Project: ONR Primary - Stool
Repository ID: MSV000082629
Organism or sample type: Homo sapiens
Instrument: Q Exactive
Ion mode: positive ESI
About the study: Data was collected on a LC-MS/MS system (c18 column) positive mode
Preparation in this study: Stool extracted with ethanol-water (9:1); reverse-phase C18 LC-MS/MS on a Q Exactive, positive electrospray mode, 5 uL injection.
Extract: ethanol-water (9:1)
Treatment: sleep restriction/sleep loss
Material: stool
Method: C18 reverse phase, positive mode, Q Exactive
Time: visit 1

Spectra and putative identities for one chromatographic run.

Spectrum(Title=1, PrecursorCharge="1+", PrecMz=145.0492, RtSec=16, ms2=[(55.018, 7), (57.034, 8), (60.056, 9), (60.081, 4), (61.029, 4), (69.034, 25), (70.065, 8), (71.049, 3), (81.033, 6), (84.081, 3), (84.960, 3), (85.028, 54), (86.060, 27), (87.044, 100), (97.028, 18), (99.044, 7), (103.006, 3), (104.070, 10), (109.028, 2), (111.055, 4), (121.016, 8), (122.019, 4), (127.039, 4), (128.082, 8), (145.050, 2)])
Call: Ion formula C6H9O4+; adduct and structure open. Confidence 1.00.
Peaks: 55.018 C3H3O+ loss of C3H6O3; 57.034 C3H5O+ loss of C3H4O3; 61.029 C2H5O2+ loss of C4H4O2; 69.034 C4H5O+ loss of C2H4O3; 81.033 C5H5O+ loss of CH2O2 + H2O; 85.028 C4H5O2+ loss of C2H4O2; 87.044 C4H7O2+ loss of C2H2O2; 97.028 C5H5O2+ loss of CH4O2; 99.044 C5H7O2+ loss of CH2O2; 127.039 C6H7O3+ loss of H2O; 145.050 C6H9O4+ precursor

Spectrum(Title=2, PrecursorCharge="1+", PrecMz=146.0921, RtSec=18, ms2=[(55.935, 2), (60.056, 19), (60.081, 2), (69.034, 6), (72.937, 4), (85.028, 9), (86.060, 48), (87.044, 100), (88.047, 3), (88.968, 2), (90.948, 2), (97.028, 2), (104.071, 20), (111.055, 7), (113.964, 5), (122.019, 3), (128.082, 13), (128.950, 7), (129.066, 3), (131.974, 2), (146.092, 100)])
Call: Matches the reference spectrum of 4-guanidinobutanoic acid. Formula C5H11N3O2, ion [M+H]+, structure N=C(N)NCCCC(=O)O. Class: Carboxylic acids and derivatives.
Peaks: 69.034 C4H5O+ loss of CH7N3O; 86.060 C4H8NO+ loss of CH4N2O; 87.044 C4H7O2+ loss of CH5N3; 104.071 C4H10NO2+ loss of CH2N2; 111.055 C5H7N2O+ loss of H2O + NH3; 128.082 C5H10N3O+ loss of H2O; 129.066 C5H9N2O2+ loss of NH3; 146.092 C5H12N3O2+ precursor

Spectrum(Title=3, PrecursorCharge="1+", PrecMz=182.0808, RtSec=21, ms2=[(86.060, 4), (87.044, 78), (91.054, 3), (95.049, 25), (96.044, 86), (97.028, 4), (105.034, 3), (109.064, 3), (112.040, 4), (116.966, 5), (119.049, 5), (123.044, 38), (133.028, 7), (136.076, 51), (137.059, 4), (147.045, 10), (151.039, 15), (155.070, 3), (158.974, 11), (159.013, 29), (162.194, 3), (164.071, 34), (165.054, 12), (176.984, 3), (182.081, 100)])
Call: Ion formula C9H12NO3+; adduct and structure open. Confidence 1.00.
Chance of each structure for C9H11NO3 [M+H]+: Tyrosine, NC(Cc1ccc(O)cc1)C(=O)O: 0.10; not listed: 0.90
Peaks: 86.060 C4H8NO+ loss of C5H4O2; 87.044 C4H7O2+ loss of C5H5NO; 95.049 C6H7O+ loss of C3H5NO2; 96.044 C5H6NO+ loss of C4H6O2; 97.028 C5H5O2+ loss of C4H7NO; 112.040 C5H6NO2+ loss of C4H6O; 119.049 C8H7O+ loss of CH5NO2; 123.044 C7H7O2+ loss of C2H5NO; 133.028 C8H5O2+ loss of CH7NO; 136.076 C8H10NO+ loss of CH2O2; 137.059 C8H9O2+ loss of CH3NO; 147.045 C9H7O2+ loss of H2O + NH3; 151.039 C8H7O3+ loss of CH5N; 164.071 C9H10NO2+ loss of H2O; 165.054 C9H9O3+ loss of NH3; 182.081 C9H12NO3+ precursor

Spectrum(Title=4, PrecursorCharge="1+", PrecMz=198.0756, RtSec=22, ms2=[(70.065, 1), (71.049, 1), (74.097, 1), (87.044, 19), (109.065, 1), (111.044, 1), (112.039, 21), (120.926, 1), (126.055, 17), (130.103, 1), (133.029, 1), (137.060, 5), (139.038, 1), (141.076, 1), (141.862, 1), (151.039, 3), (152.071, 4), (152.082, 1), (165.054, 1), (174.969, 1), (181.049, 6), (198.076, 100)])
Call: Ion formula C9H12NO4+; adduct and structure open. Confidence 1.00.
Peaks: 70.065 C4H8N+; 87.044 C4H7O2+; 109.065 C7H9O+ loss of C2H3NO3; 112.039 C5H6NO2+ loss of C4H6O2; 126.055 C6H8NO2+ loss of C3H4O2; 137.060 C8H9O2+ loss of CH3NO2; 151.039 C8H7O3+ loss of CH5NO; 152.071 C8H10NO2+ loss of CH2O2; 181.049 C9H9O4+ loss of NH3; 198.076 C9H12NO4+ precursor

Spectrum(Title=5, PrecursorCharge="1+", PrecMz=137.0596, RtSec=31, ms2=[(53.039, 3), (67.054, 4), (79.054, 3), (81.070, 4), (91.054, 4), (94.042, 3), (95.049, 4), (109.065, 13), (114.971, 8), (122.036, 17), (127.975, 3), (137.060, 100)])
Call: Ion formula C8H9O2+; adduct and structure open. Confidence 1.00.
Peaks: 53.039 C4H5+ loss of C4H4O2; 67.054 C5H7+ loss of C3H2O2; 79.054 C6H7+ loss of C2H2O2; 81.070 C6H9+ loss of C2O2; 91.054 C7H7+ loss of CH2O2; 94.042 C6H6O+•; 95.049 C6H7O+ loss of C2H2O; 109.065 C7H9O+ loss of CO; 122.036 C7H6O2+•; 137.060 C8H9O2+ precursor

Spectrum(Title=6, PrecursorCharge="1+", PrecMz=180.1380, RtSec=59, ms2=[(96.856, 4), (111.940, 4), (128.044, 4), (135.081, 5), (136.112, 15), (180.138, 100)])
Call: Ion formula C11H18NO+; adduct and structure open. Confidence 0.98.
Peaks: 135.081 C9H11O+ loss of C2H7N; 136.112 C9H14N+ loss of C2H4O; 180.138 C11H18NO+ precursor

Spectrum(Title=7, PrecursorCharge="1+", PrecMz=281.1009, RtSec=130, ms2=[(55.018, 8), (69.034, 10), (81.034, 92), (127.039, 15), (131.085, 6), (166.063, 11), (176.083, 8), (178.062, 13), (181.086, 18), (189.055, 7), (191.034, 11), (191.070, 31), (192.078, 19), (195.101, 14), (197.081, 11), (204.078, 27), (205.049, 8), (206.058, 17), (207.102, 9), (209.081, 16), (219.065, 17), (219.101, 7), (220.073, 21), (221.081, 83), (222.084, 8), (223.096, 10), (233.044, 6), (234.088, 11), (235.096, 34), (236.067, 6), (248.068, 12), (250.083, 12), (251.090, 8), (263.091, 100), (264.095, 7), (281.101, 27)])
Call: Ion formula C14H17O6+; adduct and structure open. Confidence 0.99.
Peaks: 55.018 C3H3O+; 69.034 C4H5O+; 81.034 C5H5O+; 127.039 C6H7O3+; 131.085 C10H11+; 166.063 C9H10O3+•; 178.062 C10H10O3+•; 181.086 C10H13O3+; 189.055 C11H9O3+ loss of C3H8O3; 191.034 C10H7O4+ loss of C4H10O2; 191.070 C11H11O3+ loss of C3H6O3; 192.078 C11H12O3+•; 195.101 C11H15O3+ loss of C3H2O3; 197.081 C10H13O4+ loss of C4H4O2; 204.078 C12H12O3+•; 205.049 C11H9O4+ loss of C3H8O2; 206.058 C11H10O4+•; 207.102 C12H15O3+ loss of C2H2O3; 209.081 C11H13O4+ loss of C3H4O2; 219.065 C12H11O4+ loss of C2H6O2; 219.101 C13H15O3+ loss of CH2O3; 220.073 C12H12O4+•; 221.081 C12H13O4+ loss of C2H4O2; 223.096 C12H15O4+ loss of C2H2O2; 233.044 C12H9O5+ loss of C2H8O; 234.088 C13H14O4+•; 235.096 C13H15O4+ loss of CH2O2; 248.068 C13H12O5+•; 250.083 C13H14O5+•; 251.090 C13H15O5+ loss of CH2O; 263.091 C14H15O5+ loss of H2O; 281.101 C14H17O6+ precursor

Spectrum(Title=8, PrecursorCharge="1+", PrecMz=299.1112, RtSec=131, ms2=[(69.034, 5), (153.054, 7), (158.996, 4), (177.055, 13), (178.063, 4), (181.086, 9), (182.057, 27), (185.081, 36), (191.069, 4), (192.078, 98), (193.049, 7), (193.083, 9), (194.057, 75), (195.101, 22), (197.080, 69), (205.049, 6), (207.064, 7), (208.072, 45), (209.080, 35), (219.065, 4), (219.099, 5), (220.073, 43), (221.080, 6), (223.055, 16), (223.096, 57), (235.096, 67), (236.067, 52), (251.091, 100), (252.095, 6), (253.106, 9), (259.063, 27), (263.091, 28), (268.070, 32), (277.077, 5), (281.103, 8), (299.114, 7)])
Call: Ion formula C14H19O7+; adduct and structure open. Confidence 0.99.
Peaks: 69.034 C4H5O+; 153.054 C8H9O3+; 177.055 C10H9O3+; 181.086 C10H13O3+; 182.057 C9H10O4+•; 185.081 C9H13O4+; 191.069 C11H11O3+; 192.078 C11H12O3+•; 193.049 C10H9O4+; 194.057 C10H10O4+•; 195.101 C11H15O3+; 197.080 C10H13O4+; 205.049 C11H9O4+ loss of C3H10O3; 208.072 C11H12O4+•; 209.080 C11H13O4+ loss of C3H6O3; 219.065 C12H11O4+ loss of C2H8O3; 220.073 C12H12O4+•; 221.080 C12H13O4+ loss of C2H6O3; 223.096 C12H15O4+ loss of C2H4O3; 235.096 C13H15O4+ loss of CH2O2 + H2O; 236.067 C12H12O5+•; 251.091 C13H15O5+ loss of CH4O2; 263.091 C14H15O5+ loss of 2 H2O; 281.103 C14H17O6+ loss of H2O; 299.114 C14H19O7+ precursor

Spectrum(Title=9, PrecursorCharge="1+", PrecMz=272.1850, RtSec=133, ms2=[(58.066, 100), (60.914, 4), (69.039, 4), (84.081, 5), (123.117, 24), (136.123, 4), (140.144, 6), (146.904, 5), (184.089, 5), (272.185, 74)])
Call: Likely formula C14H25NO4 ([M+H]+, ion C14H26NO4+). Class: Fatty Acyls. Confidence 0.96.
Chance of each structure for C14H25NO4 [M+H]+: COC(=O)CCC(=O)OC1CC(C)(C)NC(C)(C)C1: 0.25; CC1(C)CC(OC(=O)CCCC(=O)O)CC(C)(C)N1: 0.23; CC(CC(=O)OC1CC(C)(C)NC(C)(C)C1)C(=O)O: 0.04; not listed: 0.48
Peaks: 58.066 C3H8N+; 84.081 C5H10N+; 123.117 C9H15+; 140.144 C9H18N+; 272.185 C14H26NO4+ precursor

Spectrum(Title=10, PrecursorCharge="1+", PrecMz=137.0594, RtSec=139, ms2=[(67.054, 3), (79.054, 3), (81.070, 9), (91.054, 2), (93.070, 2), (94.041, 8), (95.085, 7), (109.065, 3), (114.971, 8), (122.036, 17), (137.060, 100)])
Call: Ion formula C8H9O2+; adduct and structure open. Confidence 1.00.
Peaks: 67.054 C5H7+ loss of C3H2O2; 79.054 C6H7+ loss of C2H2O2; 81.070 C6H9+ loss of C2O2; 91.054 C7H7+ loss of CH2O2; 93.070 C7H9+ loss of CO2; 94.041 C6H6O+•; 109.065 C7H9O+ loss of CO; 122.036 C7H6O2+•; 137.060 C8H9O2+ precursor

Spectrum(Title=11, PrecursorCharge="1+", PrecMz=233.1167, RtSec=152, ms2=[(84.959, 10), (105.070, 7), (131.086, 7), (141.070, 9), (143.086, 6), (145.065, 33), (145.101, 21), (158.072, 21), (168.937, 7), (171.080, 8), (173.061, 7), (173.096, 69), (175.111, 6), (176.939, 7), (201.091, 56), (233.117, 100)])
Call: Ion formula C14H17O3+; adduct and structure open. Confidence 0.99.
Peaks: 105.070 C8H9+; 131.086 C10H11+; 141.070 C11H9+ loss of C3H8O3; 143.086 C11H11+ loss of C3H6O3; 145.065 C10H9O+ loss of C4H8O2; 145.101 C11H13+ loss of C3H4O3; 158.072 C11H10O+•; 171.080 C12H11O+ loss of C2H6O2; 173.061 C11H9O2+ loss of C3H8O; 173.096 C12H13O+ loss of C2H4O2; 201.091 C13H13O2+ loss of CH4O; 233.117 C14H17O3+ precursor

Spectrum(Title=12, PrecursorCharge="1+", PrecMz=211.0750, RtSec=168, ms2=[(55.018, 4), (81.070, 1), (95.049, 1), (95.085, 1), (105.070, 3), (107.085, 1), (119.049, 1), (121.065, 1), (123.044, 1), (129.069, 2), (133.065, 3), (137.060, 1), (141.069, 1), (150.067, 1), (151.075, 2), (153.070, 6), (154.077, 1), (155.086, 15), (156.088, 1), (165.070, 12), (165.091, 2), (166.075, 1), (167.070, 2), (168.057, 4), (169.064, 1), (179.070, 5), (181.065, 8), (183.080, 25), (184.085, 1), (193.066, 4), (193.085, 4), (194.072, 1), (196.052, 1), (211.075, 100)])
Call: Ion formula C14H11O2+; adduct and structure open. Confidence 1.00.
Peaks: 55.018 C3H3O+; 129.069 C10H9+ loss of C4H2O2; 141.069 C11H9+ loss of C3H2O2; 153.070 C12H9+ loss of C2H2O2; 155.086 C12H11+ loss of C2O2; 165.070 C13H9+ loss of CH2O2; 168.057 C12H8O+•; 169.064 C12H9O+ loss of C2H2O; 181.065 C13H9O+ loss of CH2O; 183.080 C13H11O+ loss of CO; 211.075 C14H11O2+ precursor

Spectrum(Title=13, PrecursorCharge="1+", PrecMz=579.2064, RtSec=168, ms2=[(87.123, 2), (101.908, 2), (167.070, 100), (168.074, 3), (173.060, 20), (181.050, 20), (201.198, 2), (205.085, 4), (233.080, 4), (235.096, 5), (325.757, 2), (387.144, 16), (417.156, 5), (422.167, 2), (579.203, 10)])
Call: Ion formula C28H35O13+; adduct and structure open. Class: Lignan glycosides. Confidence 1.00.
Chance of each structure for C28H36O14 [M+H-H2O]+: COc1cc(C2OCC3(OC4OC(CO)C(O)C(O)C4O)C(c4cc(OC)c(O)c(OC)c4)OCC23)cc(OC)c1O: 0.15; not listed: 0.85
Peaks: 167.070 C9H11O3+; 173.060 C11H9O2+; 181.050 C9H9O4+; 205.085 C12H13O3+; 233.080 C13H13O4+; 235.096 C13H15O4+; 387.144 C21H23O7+; 579.203 C28H35O13+ precursor

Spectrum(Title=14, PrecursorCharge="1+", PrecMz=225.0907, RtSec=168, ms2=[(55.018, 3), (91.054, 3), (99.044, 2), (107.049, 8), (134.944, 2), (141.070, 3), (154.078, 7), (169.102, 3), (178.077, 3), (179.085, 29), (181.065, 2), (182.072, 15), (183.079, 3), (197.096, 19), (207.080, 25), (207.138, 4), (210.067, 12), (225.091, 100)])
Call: Ion formula C15H13O2+; adduct and structure open. Confidence 1.00.
Peaks: 55.018 C3H3O+; 91.054 C7H7+; 99.044 C5H7O2+; 107.049 C7H7O+; 141.070 C11H9+ loss of C4H4O2; 154.078 C12H10+•; 169.102 C13H13+ loss of C2O2; 179.085 C14H11+ loss of CH2O2; 181.065 C13H9O+ loss of C2H4O; 182.072 C13H10O+•; 183.079 C13H11O+ loss of C2H2O; 197.096 C14H13O+ loss of CO; 207.080 C15H11O+ loss of H2O; 210.067 C14H10O2+•; 225.091 C15H13O2+ precursor

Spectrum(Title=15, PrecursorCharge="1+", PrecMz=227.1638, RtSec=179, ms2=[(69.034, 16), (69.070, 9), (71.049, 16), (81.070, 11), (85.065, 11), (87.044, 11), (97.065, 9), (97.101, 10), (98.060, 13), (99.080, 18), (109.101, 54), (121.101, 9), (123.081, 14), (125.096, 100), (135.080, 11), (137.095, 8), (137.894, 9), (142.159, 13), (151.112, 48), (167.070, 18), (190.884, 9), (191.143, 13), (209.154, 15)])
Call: Ion formula C13H23O3+; adduct and structure open. Confidence 1.00.
Peaks: 69.034 C4H5O+; 69.070 C5H9+; 71.049 C4H7O+; 81.070 C6H9+; 85.065 C5H9O+; 87.044 C4H7O2+; 97.065 C6H9O+; 97.101 C7H13+; 99.080 C6H11O+; 109.101 C8H13+; 121.101 C9H13+; 123.081 C8H11O+; 125.096 C8H13O+; 137.095 C9H13O+ loss of C4H10O2; 151.112 C10H15O+ loss of C3H8O2; 191.143 C13H19O+ loss of 2 H2O; 209.154 C13H21O2+ loss of H2O

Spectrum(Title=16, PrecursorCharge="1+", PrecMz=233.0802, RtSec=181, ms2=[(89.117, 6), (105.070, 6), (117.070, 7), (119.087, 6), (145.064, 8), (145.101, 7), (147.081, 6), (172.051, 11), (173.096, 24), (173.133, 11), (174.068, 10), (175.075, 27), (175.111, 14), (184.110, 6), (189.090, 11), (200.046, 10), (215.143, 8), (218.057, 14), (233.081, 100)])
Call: Best ion formula, uncertain: C13H13O4+. Confidence 0.89.
Peaks: 105.070 C8H9+; 117.070 C9H9+; 145.064 C10H9O+ loss of C3H4O3; 145.101 C11H13+ loss of C2O4; 147.081 C10H11O+ loss of C3H2O3; 172.051 C11H8O2+•; 174.068 C11H10O2+•; 175.075 C11H11O2+ loss of C2H2O2; 189.090 C12H13O2+ loss of CO2; 200.046 C12H8O3+•; 218.057 C12H10O4+•; 233.081 C13H13O4+ precursor

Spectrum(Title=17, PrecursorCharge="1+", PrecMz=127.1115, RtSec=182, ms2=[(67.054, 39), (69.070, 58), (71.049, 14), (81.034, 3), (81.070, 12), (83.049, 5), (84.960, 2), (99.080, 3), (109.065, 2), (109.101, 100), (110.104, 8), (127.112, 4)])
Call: Ion formula C8H15O+; adduct and structure open. Confidence 1.00.
Chance of each structure for C8H14O [M+H]+: sulcatone, CC(=O)CCC=C(C)C: 0.32; 5-Octen-2-one, CCC=CCCC(C)=O: 0.05; 5-Methyl-5-hepten-2-one, CC=C(C)CCC(C)=O: 0.05; not listed: 0.58
Peaks: 67.054 C5H7+ loss of C3H8O; 69.070 C5H9+ loss of C3H6O; 71.049 C4H7O+ loss of C4H8; 81.070 C6H9+ loss of C2H6O; 83.049 C5H7O+ loss of C3H8; 109.101 C8H13+ loss of H2O; 127.112 C8H15O+ precursor

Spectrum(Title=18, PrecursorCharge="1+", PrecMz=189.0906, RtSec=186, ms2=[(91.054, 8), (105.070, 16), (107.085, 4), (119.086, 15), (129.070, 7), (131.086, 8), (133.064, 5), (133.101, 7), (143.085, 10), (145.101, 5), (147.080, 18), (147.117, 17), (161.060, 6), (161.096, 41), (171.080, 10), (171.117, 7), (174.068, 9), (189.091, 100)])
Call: Ion formula C12H13O2+; adduct and structure open. Confidence 1.00.
Peaks: 91.054 C7H7+ loss of C5H6O2; 105.070 C8H9+ loss of C4H4O2; 107.085 C8H11+ loss of C4H2O2; 119.086 C9H11+ loss of C3H2O2; 129.070 C10H9+ loss of C2H4O2; 131.086 C10H11+ loss of C2H2O2; 133.064 C9H9O+ loss of C3H4O; 133.101 C10H13+ loss of C2O2; 143.085 C11H11+ loss of CH2O2; 145.101 C11H13+ loss of CO2; 147.080 C10H11O+ loss of C2H2O; 161.060 C10H9O2+ loss of C2H4; 161.096 C11H13O+ loss of CO; 171.080 C12H11O+ loss of H2O; 174.068 C11H10O2+•; 189.091 C12H13O2+ precursor
